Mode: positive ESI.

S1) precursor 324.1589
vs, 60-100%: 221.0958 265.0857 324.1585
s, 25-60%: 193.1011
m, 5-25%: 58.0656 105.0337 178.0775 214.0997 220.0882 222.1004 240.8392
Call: Composition C20H22NO3+; not identified further. RT 119 s.
Peaks: m/z 58.0656 C3H8N+; m/z 105.0337 C7H5O+; m/z 193.1011 C15H13+; m/z 220.0882 C16H12O+•; m/z 221.0958 C16H13O+; m/z 265.0857 C17H13O3+ (loss of C3H9N); m/z 324.1585 precursor

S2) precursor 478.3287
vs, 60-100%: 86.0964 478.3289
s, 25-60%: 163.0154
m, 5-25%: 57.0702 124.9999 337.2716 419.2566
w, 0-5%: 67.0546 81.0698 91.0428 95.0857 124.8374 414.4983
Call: [M+H-H2O]+ of LPC 16:0, C24H50NO7P. RT 139 s.
Peaks: m/z 57.0702 C4H9+; m/z 67.0546 C5H7+; m/z 81.0698 C6H9+; m/z 86.0964 C5H12N+; m/z 95.0857 C7H11+; m/z 124.9999 C2H6O4P+; m/z 163.0154 C5H8O4P+; m/z 337.2716 C21H37O3+; m/z 419.2566 C21H40O6P+ (loss of C3H9N); m/z 478.3289 precursor

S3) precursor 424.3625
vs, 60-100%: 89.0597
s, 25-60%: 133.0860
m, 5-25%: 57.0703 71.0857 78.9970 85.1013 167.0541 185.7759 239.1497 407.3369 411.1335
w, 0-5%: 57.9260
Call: [M+NH4]+ of C22H46O6: Laureth-5, CCCCCCCCCCCCOCCOCCOCCOCCOCCO, or an isomer much like it. Class: Organooxygen compounds. RT 166 s.
Possible structures for C22H46O6 [M+NH4]+ (probability): Laureth-5, CCCCCCCCCCCCOCCOCCOCCOCCOCCO, p=0.48; CCCCCC(C)CCCCCOCCOCCOCCOCCOCCO, p=0.07; CCCCCCCCC(C)CCOCCOCCOCCOCCOCCO, p=0.06; CCCCCCC(C)CCCCOCCOCCOCCOCCOCCO, p=0.03; none of these, p=0.36
Peaks: m/z 57.0703 C4H9+; m/z 71.0857 C5H11+; m/z 85.1013 C6H13+; m/z 167.0541 C5H11O6+; m/z 239.1497 C10H23O6+; m/z 407.3369 C22H47O6+ (loss of NH3)

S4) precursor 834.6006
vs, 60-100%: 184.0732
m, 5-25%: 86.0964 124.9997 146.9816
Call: [M+H]+ of PC 40:6, C48H84NO8P. RT 347 s.
Peaks: m/z 86.0964 C5H12N+; m/z 124.9997 C2H6O4P+; m/z 184.0732 C5H15NO4P+

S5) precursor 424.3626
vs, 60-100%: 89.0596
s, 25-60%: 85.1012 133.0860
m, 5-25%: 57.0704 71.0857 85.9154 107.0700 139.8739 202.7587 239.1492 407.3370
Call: [M+NH4]+ of C22H46O6: Laureth-5, CCCCCCCCCCCCOCCOCCOCCOCCOCCO, or an isomer much like it. Class: Organooxygen compounds. RT 646 s.
Possible structures for C22H46O6 [M+NH4]+ (probability): Laureth-5, CCCCCCCCCCCCOCCOCCOCCOCCOCCO, p=0.34; CCCCCC(C)CCCCCOCCOCCOCCOCCOCCO, p=0.07; CCCCCCCCC(C)CCOCCOCCOCCOCCOCCO, p=0.06; CCCCCCC(C)CCCCOCCOCCOCCOCCOCCO, p=0.03; none of these, p=0.50
Peaks: m/z 57.0704 C4H9+; m/z 71.0857 C5H11+; m/z 85.1012 C6H13+; m/z 107.0700 C4H11O3+; m/z 239.1492 C10H23O6+; m/z 407.3370 C22H47O6+ (loss of NH3)

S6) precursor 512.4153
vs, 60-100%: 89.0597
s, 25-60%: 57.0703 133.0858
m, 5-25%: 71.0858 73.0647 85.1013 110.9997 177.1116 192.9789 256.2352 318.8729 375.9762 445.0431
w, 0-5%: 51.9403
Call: Likely formula C26H54O8 ([M+NH4]+, ion C26H58NO8+). Class: Organooxygen compounds. RT 646 s.
Possible structures for C26H54O8 [M+NH4]+ (probability): Dodecylheptaglycol, CCCCCCCCCCCCOCCOCCOCCOCCOCCOCCOCCO, p=0.51; none of these, p=0.49
Peaks: m/z 57.0703 C4H9+; m/z 71.0858 C5H11+; m/z 73.0647 C4H9O+; m/z 85.1013 C6H13+; m/z 89.0597 C4H9O2+; m/z 133.0858 C6H13O3+; m/z 177.1116 C8H17O4+

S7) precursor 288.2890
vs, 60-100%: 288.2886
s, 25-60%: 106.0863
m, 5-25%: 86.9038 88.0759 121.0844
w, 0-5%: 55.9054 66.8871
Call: Composition C17H38NO2+; not identified further. RT 672 s.
Possible structures for C17H34O2 [M+NH4]+ (probability): FA 17:0, CCCCCCCCCCCCCCCCC(=O)O, p=0.30; Methyl hexadecanoate, CCCCCCCCCCCCCCCC(=O)OC, p=0.12; none of these, p=0.58
Peaks: m/z 88.0759 C4H10NO+; m/z 106.0863 C4H12NO2+; m/z 288.2886 precursor

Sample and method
Instrument: Q Exactive
Method: Luna 1.6 um C18 PS
Run type: blank
Title: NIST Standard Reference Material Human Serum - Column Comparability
Tags: GNPS, NIST, Serum, Chromatography
Accession: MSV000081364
